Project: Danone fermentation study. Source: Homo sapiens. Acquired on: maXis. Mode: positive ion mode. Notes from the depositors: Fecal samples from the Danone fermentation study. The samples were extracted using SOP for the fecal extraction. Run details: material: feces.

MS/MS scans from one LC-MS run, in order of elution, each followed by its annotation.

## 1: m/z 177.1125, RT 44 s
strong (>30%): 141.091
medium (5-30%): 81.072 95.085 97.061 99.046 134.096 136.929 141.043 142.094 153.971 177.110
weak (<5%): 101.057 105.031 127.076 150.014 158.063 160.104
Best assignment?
Main product ions: 141.091 C8H13O2+, 127.076 C7H11O2+, 95.085 C7H11+. Ion C8H17O4+, likely [M+H]+ of C8H16O4; structure open. Confidence 0.93.

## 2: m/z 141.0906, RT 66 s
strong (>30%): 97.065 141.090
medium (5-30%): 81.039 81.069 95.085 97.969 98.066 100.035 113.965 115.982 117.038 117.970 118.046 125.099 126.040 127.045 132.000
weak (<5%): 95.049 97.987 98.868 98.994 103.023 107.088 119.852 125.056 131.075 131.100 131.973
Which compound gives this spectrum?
Main product ions: 97.065 C6H9O+, 81.069 C6H9+. The ion is C8H13O2+. Confidence 0.95.

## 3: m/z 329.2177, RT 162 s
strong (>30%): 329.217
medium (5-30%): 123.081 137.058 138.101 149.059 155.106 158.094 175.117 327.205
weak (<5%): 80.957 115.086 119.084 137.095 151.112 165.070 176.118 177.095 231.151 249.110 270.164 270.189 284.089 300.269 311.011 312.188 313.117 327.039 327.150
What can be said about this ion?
Fragment formulas: 155.106 C9H15O2+, 149.059 C9H9O2+, 123.081 C8H11O+. The ion is C15H29N4O4+. Confidence 0.91.

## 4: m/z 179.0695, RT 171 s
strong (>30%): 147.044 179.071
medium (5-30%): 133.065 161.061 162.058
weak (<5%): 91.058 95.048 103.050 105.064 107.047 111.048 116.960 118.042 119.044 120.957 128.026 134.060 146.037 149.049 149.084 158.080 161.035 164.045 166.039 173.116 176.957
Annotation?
Fragment formulas: 147.044 C9H7O2+, 133.065 C9H9O+. Ion C10H11O3+, likely [M+H]+ of C10H10O3; structure open. Confidence 0.95.
Candidates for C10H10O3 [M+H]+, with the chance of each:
- 0.13 Coniferyl aldehyde, COc1cc(C=CC=O)ccc1O
- 0.07 3-(3-hydroxy-4-methoxyphenyl)prop-2-enal, COc1ccc(C=CC=O)cc1O
- 0.04 Methyl 4-hydroxycinnamate, COC(=O)C=Cc1ccc(O)cc1
- 0.76 none of these

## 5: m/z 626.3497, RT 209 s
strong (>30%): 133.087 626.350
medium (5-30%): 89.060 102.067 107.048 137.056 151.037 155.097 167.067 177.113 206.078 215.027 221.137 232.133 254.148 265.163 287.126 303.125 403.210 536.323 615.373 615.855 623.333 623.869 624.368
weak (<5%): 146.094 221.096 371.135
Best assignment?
The ion is C30H53NNaO11+. Another ion of the same compound would help confirm this. Confidence 0.91.

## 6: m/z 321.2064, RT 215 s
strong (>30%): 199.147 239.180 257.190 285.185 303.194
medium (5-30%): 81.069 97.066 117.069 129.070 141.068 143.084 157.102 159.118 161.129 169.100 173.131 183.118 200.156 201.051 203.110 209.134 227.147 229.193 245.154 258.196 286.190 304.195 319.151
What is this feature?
Assigned ions: 303.194 C19H27O3+, 285.185 C19H25O2+, 257.190 C18H25O+, 239.180 C18H23+. Ion C19H29O4+, likely [M+H]+ of C19H28O4; structure open. Confidence 0.90.

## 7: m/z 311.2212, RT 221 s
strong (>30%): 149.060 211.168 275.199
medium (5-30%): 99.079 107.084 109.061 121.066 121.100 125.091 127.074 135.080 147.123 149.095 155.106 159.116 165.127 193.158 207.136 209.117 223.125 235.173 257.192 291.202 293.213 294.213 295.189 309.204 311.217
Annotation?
Peaks explained: 275.199 C18H27O2+, 211.168 C13H23O2+, 193.158 C13H21O+, 149.060 C9H9O2+. The ion is C18H31O4+. Confidence 0.96.

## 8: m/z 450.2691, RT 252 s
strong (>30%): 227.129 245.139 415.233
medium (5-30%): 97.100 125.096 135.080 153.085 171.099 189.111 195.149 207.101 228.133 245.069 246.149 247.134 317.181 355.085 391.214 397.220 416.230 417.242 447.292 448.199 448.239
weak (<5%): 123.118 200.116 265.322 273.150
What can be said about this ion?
Assigned ions: 415.233 C21H35O8+, 245.139 C12H21O5+, 125.096 C8H13O+. The ion is C21H40NO9+. Confidence 1.00.
